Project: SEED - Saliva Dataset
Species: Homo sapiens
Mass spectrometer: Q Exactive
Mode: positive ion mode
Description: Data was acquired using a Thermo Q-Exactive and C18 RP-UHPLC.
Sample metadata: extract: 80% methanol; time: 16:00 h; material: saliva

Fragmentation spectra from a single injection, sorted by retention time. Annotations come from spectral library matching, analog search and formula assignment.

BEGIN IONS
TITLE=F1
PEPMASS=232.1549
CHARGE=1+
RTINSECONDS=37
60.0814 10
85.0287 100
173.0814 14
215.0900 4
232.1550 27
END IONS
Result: Lipid CAR 4:0 (C11H22NO4, [M]+), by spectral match. The spectrum gives chain length, not branching or attachment site. (acylcarnitine).
Annotated peaks: 60.0814 C3H10N+; 85.0287 C4H5O2+; 173.0814 C8H13O4+ (loss of C3H9N); 232.1550 precursor

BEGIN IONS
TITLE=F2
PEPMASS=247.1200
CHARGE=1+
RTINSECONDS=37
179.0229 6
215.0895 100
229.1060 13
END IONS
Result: No confident match or formula.

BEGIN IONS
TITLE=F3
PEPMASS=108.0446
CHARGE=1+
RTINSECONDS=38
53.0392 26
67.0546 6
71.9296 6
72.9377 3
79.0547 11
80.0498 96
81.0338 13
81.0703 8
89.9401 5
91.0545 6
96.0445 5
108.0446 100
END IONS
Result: The ion is C6H6NO+.
Annotated peaks: 53.0392 C4H5+ (loss of C2HNO); 80.0498 C5H6N+ (loss of CO); 81.0338 C5H5O+ (loss of HCN); 108.0446 precursor

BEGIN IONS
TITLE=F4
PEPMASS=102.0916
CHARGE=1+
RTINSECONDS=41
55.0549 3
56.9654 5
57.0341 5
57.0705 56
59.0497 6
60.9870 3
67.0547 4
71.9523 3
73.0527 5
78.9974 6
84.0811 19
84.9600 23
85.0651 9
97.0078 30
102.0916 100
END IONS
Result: The ion is C5H12NO+.
Annotated peaks: 55.0549 C4H7+ (loss of CH5NO); 57.0341 C3H5O+ (loss of C2H7N); 57.0705 C4H9+ (loss of CH3NO); 59.0497 C3H7O+ (loss of C2H5N); 67.0547 C5H7+ (loss of H2O + NH3); 84.0811 C5H10N+ (loss of H2O); 85.0651 C5H9O+ (loss of NH3); 102.0916 precursor

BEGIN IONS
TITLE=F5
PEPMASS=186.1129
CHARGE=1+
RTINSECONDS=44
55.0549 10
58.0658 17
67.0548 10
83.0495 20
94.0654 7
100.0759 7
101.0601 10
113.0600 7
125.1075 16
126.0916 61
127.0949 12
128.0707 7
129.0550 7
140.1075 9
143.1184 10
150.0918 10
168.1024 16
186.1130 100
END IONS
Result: The ion is C9H16NO3+.
Annotated peaks: 55.0549 C4H7+; 58.0658 C3H8N+; 67.0548 C5H7+; 83.0495 C5H7O+; 94.0654 C6H8N+ (loss of C3H8O3); 100.0759 C5H10NO+ (loss of C4H6O2); 101.0601 C5H9O2+ (loss of C4H7NO); 113.0600 C6H9O2+ (loss of C3H7NO); 126.0916 C7H12NO+ (loss of C2H4O2); 128.0707 C6H10NO2+ (loss of C3H6O); 129.0550 C6H9O3+ (loss of C3H7N); 140.1075 C8H14NO+ (loss of CH2O2); 150.0918 C9H12NO+ (loss of 2 H2O); 168.1024 C9H14NO2+ (loss of H2O); 186.1130 precursor

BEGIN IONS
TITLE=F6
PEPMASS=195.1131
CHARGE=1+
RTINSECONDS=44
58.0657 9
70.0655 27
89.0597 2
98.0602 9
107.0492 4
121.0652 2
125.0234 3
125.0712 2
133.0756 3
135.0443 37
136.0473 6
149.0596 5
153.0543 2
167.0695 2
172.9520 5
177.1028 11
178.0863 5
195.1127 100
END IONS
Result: The ion is C10H15N2O2+.
Annotated peaks: 58.0657 C3H8N+; 70.0655 C4H8N+; 98.0602 C5H8NO+ (loss of C5H7NO); 107.0492 C7H7O+ (loss of C3H8N2O); 121.0652 C8H9O+ (loss of C2H6N2O); 125.0712 C6H9N2O+ (loss of C4H6O); 133.0756 C8H9N2+ (loss of C2H6O2); 135.0443 C8H7O2+ (loss of C2H8N2); 149.0596 C9H9O2+ (loss of CH6N2); 177.1028 C10H13N2O+ (loss of H2O); 178.0863 C10H12NO2+ (loss of NH3); 195.1127 precursor

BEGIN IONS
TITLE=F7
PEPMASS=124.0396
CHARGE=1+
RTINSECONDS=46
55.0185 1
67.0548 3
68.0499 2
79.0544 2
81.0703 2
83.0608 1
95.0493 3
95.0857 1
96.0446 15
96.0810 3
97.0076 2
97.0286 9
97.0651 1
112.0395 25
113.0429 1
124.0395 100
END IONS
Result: The ion is C6H6NO2+.
Annotated peaks: 68.0499 C4H6N+ (loss of C2O2); 96.0446 C5H6NO+ (loss of CO); 97.0286 C5H5O2+ (loss of HCN); 124.0395 precursor

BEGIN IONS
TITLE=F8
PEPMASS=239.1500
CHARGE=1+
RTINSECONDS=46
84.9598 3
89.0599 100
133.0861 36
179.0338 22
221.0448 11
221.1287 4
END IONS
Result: The ion is C10H23O6+. Class: Organooxygen compounds. Possibly formed in the source.
Annotated peaks: 89.0599 C4H9O2+; 133.0861 C6H13O3+

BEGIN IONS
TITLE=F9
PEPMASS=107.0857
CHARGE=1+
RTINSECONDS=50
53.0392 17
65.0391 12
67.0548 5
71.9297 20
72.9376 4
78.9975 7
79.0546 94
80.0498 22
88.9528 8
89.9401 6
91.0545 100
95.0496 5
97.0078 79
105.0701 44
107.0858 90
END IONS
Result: The ion is C8H11+. Possibly formed in the source.
Annotated peaks: 53.0392 C4H5+ (loss of C4H6); 65.0391 C5H5+ (loss of C3H6); 67.0548 C5H7+ (loss of C3H4); 79.0546 C6H7+ (loss of C2H4); 91.0545 C7H7+ (loss of CH4); 107.0858 precursor

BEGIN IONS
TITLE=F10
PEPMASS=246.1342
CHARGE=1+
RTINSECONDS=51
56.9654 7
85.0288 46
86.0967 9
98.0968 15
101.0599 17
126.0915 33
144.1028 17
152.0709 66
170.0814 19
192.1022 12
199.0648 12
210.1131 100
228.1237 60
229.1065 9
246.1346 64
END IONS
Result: Lipid: CAR 4:1;O (C11H19NO5, [M+H]+).
Annotated peaks: 85.0288 C4H5O2+; 86.0967 C5H12N+; 98.0968 C6H12N+; 101.0599 C5H9O2+; 126.0915 C7H12NO+; 144.1028 C7H14NO2+; 152.0709 C8H10NO2+ (loss of C3H10O3); 170.0814 C8H12NO3+ (loss of C3H8O2); 192.1022 C11H14NO2+ (loss of 3 H2O); 210.1131 C11H16NO3+ (loss of 2 H2O); 228.1237 C11H18NO4+ (loss of H2O); 229.1065 C11H17O5+ (loss of NH3); 246.1346 precursor

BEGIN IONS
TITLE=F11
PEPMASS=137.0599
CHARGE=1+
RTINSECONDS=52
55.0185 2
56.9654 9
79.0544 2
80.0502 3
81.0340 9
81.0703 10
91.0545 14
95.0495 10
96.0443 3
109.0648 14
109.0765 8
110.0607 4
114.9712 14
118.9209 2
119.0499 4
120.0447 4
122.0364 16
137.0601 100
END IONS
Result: The ion is C8H9O2+.
Annotated peaks: 55.0185 C3H3O+ (loss of C5H6O); 79.0544 C6H7+ (loss of C2H2O2); 81.0340 C5H5O+ (loss of C3H4O); 81.0703 C6H9+ (loss of C2O2); 91.0545 C7H7+ (loss of CH2O2); 95.0495 C6H7O+ (loss of C2H2O); 109.0648 C7H9O+ (loss of CO); 119.0499 C8H7O+ (loss of H2O); 122.0364 C7H6O2+•; 137.0601 precursor

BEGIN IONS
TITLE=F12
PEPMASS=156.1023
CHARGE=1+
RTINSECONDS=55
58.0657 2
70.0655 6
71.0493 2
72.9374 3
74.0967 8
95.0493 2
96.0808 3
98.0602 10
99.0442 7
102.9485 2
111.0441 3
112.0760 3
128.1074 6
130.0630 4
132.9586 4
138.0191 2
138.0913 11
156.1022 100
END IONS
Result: The ion is C8H14NO2+.
Annotated peaks: 58.0657 C3H8N+ (loss of C5H6O2); 70.0655 C4H8N+ (loss of C4H6O2); 71.0493 C4H7O+ (loss of C4H7NO); 74.0967 C4H12N+ (loss of C4H2O2); 95.0493 C6H7O+ (loss of C2H7NO); 96.0808 C6H10N+ (loss of C2H4O2); 98.0602 C5H8NO+ (loss of C3H6O); 99.0442 C5H7O2+ (loss of C3H7N); 111.0441 C6H7O2+ (loss of C2H7N); 112.0760 C6H10NO+ (loss of C2H4O); 128.1074 C7H14NO+ (loss of CO); 138.0913 C8H12NO+ (loss of H2O); 156.1022 precursor
